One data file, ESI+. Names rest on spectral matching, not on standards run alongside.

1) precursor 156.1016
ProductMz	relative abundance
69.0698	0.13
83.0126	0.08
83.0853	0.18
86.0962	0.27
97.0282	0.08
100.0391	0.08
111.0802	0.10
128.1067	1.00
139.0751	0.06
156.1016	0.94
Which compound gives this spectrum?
The ion is C8H14NO2+. Confidence 1.00. Elutes at 2.5 min.
Assigned peaks: m/z 156.1016 precursor; m/z 139.0751 C8H11O2+; m/z 128.1067 C7H14NO+; m/z 111.0802 C7H11O+; m/z 100.0391 C4H6NO2+; m/z 97.0282 C5H5O2+; m/z 86.0962 C5H12N+; m/z 83.0853 C6H11+; m/z 83.0126 C4H3O2+; m/z 69.0698 C5H9+

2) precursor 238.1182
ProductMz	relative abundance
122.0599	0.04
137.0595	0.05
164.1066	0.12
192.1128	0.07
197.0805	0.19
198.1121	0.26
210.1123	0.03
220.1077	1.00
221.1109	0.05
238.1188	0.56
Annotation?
Tentative composition C11H16N3O3+. Confidence 0.51. Elutes at 2.5 min.
Assigned peaks: m/z 238.1188 precursor; m/z 220.1077 C11H14N3O2+; m/z 198.1121 C10H16NO3+; m/z 192.1128 C10H14N3O+; m/z 164.1066 C10H14NO+; m/z 137.0595 C8H9O2+; m/z 122.0599 C7H8NO+

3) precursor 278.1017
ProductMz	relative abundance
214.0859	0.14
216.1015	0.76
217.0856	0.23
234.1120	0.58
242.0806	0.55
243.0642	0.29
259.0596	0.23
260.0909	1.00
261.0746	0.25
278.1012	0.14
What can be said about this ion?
The ion is C14H16NO5+. Confidence 0.99. Elutes at 2.5 min.
Assigned peaks: m/z 278.1012 precursor; m/z 261.0746 C14H13O5+; m/z 260.0909 C14H14NO4+; m/z 243.0642 C14H11O4+; m/z 242.0806 C14H12NO3+; m/z 234.1120 C13H16NO3+; m/z 217.0856 C13H13O3+; m/z 216.1015 C13H14NO2+; m/z 214.0859 C13H12NO2+

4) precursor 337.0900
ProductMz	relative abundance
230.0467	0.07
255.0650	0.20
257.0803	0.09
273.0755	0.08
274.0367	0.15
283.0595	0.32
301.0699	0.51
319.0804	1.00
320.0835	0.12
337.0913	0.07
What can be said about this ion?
C16H17O8+; most likely C16H16O8 as [M+H]+. No structure assigned. Confidence 0.97. Elutes at 2.5 min.
Assigned peaks: m/z 337.0913 precursor; m/z 319.0804 C16H15O7+; m/z 301.0699 C16H13O6+; m/z 283.0595 C16H11O5+; m/z 273.0755 C15H13O5+; m/z 257.0803 C15H13O4+; m/z 255.0650 C15H11O4+

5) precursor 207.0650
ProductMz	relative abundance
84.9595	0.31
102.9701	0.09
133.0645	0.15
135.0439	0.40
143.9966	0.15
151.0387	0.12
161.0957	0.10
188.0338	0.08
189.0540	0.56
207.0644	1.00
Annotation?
The ion is C11H11O4+. Confidence 0.98. Elutes at 2.5 min.
Assigned peaks: m/z 207.0644 precursor; m/z 189.0540 C11H9O3+; m/z 151.0387 C8H7O3+; m/z 135.0439 C8H7O2+; m/z 133.0645 C9H9O+

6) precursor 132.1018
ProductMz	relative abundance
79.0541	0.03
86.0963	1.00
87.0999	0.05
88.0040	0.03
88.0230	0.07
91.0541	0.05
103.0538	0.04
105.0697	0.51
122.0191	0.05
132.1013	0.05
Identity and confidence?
C6H14NO2+; most likely C6H13NO2 as [M+H]+. No structure assigned. Class: Carboxylic acids and derivatives. Confidence 0.99. Elutes at 2.5 min.
Assigned peaks: m/z 132.1013 precursor; m/z 86.0963 C5H12N+
Structure candidates for C6H13NO2 [M+H]+, most likely first: Leucine, CC(C)CC(N)C(=O)O 15%; Isoleucine, CCC(C)C(N)C(=O)O 4%; Norleucine, CCCCC(N)C(=O)O 4%; something else 77%

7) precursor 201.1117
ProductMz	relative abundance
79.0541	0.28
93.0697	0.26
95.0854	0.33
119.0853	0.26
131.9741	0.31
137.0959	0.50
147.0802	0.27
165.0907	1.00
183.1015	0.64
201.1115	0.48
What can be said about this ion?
The ion is C10H17O4+. Confidence 1.00. Elutes at 2.6 min.
Assigned peaks: m/z 201.1115 precursor; m/z 183.1015 C10H15O3+; m/z 165.0907 C10H13O2+; m/z 147.0802 C10H11O+; m/z 137.0959 C9H13O+; m/z 119.0853 C9H11+; m/z 95.0854 C7H11+; m/z 93.0697 C7H9+; m/z 79.0541 C6H7+

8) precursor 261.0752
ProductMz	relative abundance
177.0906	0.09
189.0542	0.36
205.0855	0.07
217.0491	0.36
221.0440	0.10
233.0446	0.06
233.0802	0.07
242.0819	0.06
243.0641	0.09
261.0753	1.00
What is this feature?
The ion is C14H13O5+. Confidence 1.00. Elutes at 2.6 min.
Assigned peaks: m/z 261.0753 precursor; m/z 243.0641 C14H11O4+; m/z 233.0802 C13H13O4+; m/z 233.0446 C12H9O5+; m/z 221.0440 C11H9O5+; m/z 217.0491 C12H9O4+; m/z 205.0855 C12H13O3+; m/z 189.0542 C11H9O3+; m/z 177.0906 C11H13O2+

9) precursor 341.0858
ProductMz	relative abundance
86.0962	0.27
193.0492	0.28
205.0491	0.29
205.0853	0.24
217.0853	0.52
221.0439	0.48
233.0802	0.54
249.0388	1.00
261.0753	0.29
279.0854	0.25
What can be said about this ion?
Level 4: C15H17O9+. Elutes at 2.6 min.
Assigned peaks: m/z 279.0854 C14H15O6+; m/z 261.0753 C14H13O5+; m/z 249.0388 C12H9O6+; m/z 233.0802 C13H13O4+; m/z 221.0439 C11H9O5+; m/z 217.0853 C13H13O3+; m/z 205.0853 C12H13O3+; m/z 205.0491 C11H9O4+; m/z 193.0492 C10H9O4+

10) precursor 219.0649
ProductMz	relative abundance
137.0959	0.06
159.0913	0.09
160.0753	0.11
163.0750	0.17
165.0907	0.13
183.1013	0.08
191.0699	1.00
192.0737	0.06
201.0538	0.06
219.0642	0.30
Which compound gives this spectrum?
The ion is C12H11O4+. May be an in-source fragment. Confidence 1.00. Elutes at 2.6 min.
Assigned peaks: m/z 219.0642 precursor; m/z 201.0538 C12H9O3+; m/z 191.0699 C11H11O3+; m/z 163.0750 C10H11O2+

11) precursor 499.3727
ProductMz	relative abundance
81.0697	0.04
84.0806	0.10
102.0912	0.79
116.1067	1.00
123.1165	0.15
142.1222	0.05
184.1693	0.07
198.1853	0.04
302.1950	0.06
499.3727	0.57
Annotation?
C27H51N2O6+; most likely C27H50N2O6 as [M+H]+. No structure assigned. Confidence 0.97. Elutes at 2.6 min.
Assigned peaks: m/z 499.3727 precursor; m/z 302.1950 C15H28NO5+; m/z 184.1693 C11H22NO+; m/z 142.1222 C8H16NO+; m/z 123.1165 C9H15+; m/z 116.1067 C6H14NO+; m/z 102.0912 C5H12NO+; m/z 84.0806 C5H10N+; m/z 81.0697 C6H9+

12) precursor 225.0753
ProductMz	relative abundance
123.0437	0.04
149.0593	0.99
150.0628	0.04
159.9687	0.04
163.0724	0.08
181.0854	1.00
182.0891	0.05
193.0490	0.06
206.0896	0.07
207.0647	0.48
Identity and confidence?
C11H13O5+; most likely C11H12O5 as [M+H]+. No structure assigned. Confidence 0.99. Elutes at 2.6 min.
Assigned peaks: m/z 207.0647 C11H11O4+; m/z 193.0490 C10H9O4+; m/z 181.0854 C10H13O3+; m/z 149.0593 C9H9O2+

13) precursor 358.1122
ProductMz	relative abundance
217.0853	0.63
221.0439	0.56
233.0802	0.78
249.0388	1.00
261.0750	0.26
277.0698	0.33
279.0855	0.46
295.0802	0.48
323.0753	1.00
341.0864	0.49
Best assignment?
C15H20NO9+; most likely C15H16O9 as [M+NH4]+. No structure assigned. Confidence 0.99. Elutes at 2.6 min.
Assigned peaks: m/z 341.0864 C15H17O9+; m/z 323.0753 C15H15O8+; m/z 295.0802 C14H15O7+; m/z 279.0855 C14H15O6+; m/z 277.0698 C14H13O6+; m/z 261.0750 C14H13O5+; m/z 249.0388 C12H9O6+; m/z 233.0802 C13H13O4+; m/z 221.0439 C11H9O5+; m/z 217.0853 C13H13O3+

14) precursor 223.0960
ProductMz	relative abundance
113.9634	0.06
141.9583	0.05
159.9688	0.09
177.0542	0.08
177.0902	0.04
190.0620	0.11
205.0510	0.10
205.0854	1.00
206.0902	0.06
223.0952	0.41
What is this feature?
C12H15O4+; most likely C12H14O4 as [M+H]+. No structure assigned. Confidence 0.94. Elutes at 2.7 min.
Assigned peaks: m/z 223.0952 precursor; m/z 205.0854 C12H13O3+; m/z 190.0620 C11H10O3+•; m/z 177.0542 C10H9O3+

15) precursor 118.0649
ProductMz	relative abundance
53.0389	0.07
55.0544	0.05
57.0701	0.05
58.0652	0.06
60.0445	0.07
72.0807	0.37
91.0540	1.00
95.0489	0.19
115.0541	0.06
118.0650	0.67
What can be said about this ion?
The ion is C8H8N+. Confidence 1.00. Elutes at 2.7 min.
Assigned peaks: m/z 118.0650 precursor; m/z 91.0540 C7H7+; m/z 53.0389 C4H5+

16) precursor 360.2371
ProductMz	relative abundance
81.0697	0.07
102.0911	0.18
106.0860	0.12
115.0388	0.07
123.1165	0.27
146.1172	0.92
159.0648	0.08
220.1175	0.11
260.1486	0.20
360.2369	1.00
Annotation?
C18H34NO6+; most likely C18H33NO6 as [M+H]+. No structure assigned. Confidence 0.96. Elutes at 2.7 min.
Assigned peaks: m/z 360.2369 precursor; m/z 260.1486 C12H22NO5+; m/z 220.1175 C9H18NO5+; m/z 159.0648 C7H11O4+; m/z 146.1172 C7H16NO2+; m/z 123.1165 C9H15+; m/z 115.0388 C5H7O3+; m/z 106.0860 C4H12NO2+; m/z 102.0911 C5H12NO+; m/z 81.0697 C6H9+
Structure candidates for C18H33NO6 [M+H]+, most likely first: COC(=O)CCC(=O)OC1CC(C)(C)N(OCC(C)(C)O)C(C)(C)C1 4%; CC(C)(O)CON1C(C)(C)CC(OC(=O)CCCC(=O)O)CC1(C)C 3%; CC1(C)CC(O)CC(C)(C)N1CCOCCOC(=O)CCCC(=O)O (in silico) 3%; something else 90%

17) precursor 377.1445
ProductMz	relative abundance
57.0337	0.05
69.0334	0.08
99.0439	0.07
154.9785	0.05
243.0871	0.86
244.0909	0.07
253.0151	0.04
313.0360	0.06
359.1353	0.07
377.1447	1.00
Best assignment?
C17H20N4O6, seen as [M+H]+. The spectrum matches Riboflavin, Cc1cc2nc3c(=O)[nH]c(=O)nc-3n(CC(O)C(O)C(O)CO)c2cc1C (MSI level 2). Stereochemistry is not determined. (Organoheterocyclic compounds > Pteridines and derivatives). Elutes at 2.7 min.
Assigned peaks: m/z 377.1447 precursor; m/z 359.1353 C17H19N4O5+; m/z 243.0871 C12H11N4O2+ (*n1c2nc(=O)[nH]c(=O)c-2nc2cc(C)c(C)cc21); m/z 99.0439 C5H7O2+; m/z 69.0334 C4H5O+; m/z 57.0337 C3H5O+

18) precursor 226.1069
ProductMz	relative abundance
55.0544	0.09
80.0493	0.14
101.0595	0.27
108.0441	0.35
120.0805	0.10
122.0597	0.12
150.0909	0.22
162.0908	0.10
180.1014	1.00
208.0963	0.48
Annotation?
C11H16NO4+; most likely C11H15NO4 as [M+H]+. No structure assigned. Confidence 1.00. Elutes at 2.7 min.
Assigned peaks: m/z 208.0963 C11H14NO3+; m/z 180.1014 C10H14NO2+; m/z 162.0908 C10H12NO+; m/z 150.0909 C9H12NO+; m/z 122.0597 C7H8NO+; m/z 120.0805 C8H10N+; m/z 108.0441 C6H6NO+; m/z 101.0595 C5H9O2+; m/z 80.0493 C5H6N+; m/z 55.0544 C4H7+
Structure candidates for C11H15NO4 [M+H]+, most likely first: 5-[2-formyl-5-(hydroxymethyl)pyrrol-1-yl]pentanoic acid, O=Cc1ccc(CO)n1CCCCC(=O)O (in silico) 11%; something else 89%

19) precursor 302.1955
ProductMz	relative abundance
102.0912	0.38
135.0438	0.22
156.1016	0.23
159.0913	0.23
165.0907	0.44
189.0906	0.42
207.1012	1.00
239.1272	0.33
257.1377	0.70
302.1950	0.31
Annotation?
The ion is C15H28NO5+. Confidence 0.93. Elutes at 2.7 min.
Assigned peaks: m/z 302.1950 precursor; m/z 257.1377 C13H21O5+; m/z 239.1272 C13H19O4+; m/z 207.1012 C12H15O3+; m/z 189.0906 C12H13O2+; m/z 165.0907 C10H13O2+; m/z 156.1016 C8H14NO2+; m/z 135.0438 C8H7O2+

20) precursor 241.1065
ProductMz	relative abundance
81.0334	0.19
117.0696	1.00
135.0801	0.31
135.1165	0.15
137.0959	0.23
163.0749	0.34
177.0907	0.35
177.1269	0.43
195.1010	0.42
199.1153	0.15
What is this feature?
C12H17O5+; most likely C12H16O5 as [M+H]+. No structure assigned. Confidence 0.95. Elutes at 2.7 min.
Assigned peaks: m/z 195.1010 C11H15O3+; m/z 177.0907 C11H13O2+; m/z 163.0749 C10H11O2+; m/z 137.0959 C9H13O+; m/z 135.1165 C10H15+; m/z 135.0801 C9H11O+; m/z 117.0696 C9H9+; m/z 81.0334 C5H5O+
Structure candidates for C12H16O5 [M+H]+, most likely first: 2-carboxyethyl-5-furanpentanoic acid, O=C(O)CCCCc1ccc(CCC(=O)O)o1 18%; 3-methyl-5-carboxypropyl-2-furanpropanoic acid, Cc1cc(CCCC(=O)O)oc1CCC(=O)O 4%; something else 78%

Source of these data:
Species: Alternaria
MS platform: Q Exactive
Preparation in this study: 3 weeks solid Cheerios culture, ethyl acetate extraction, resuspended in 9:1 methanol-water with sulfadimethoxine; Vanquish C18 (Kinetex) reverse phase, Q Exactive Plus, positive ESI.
Material: fungal culture extract
Time: 3 weeks
Method: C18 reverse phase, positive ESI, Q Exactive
Extract: ethyl acetate
Study: Chemical and Genetic Fungal Diversity
MassIVE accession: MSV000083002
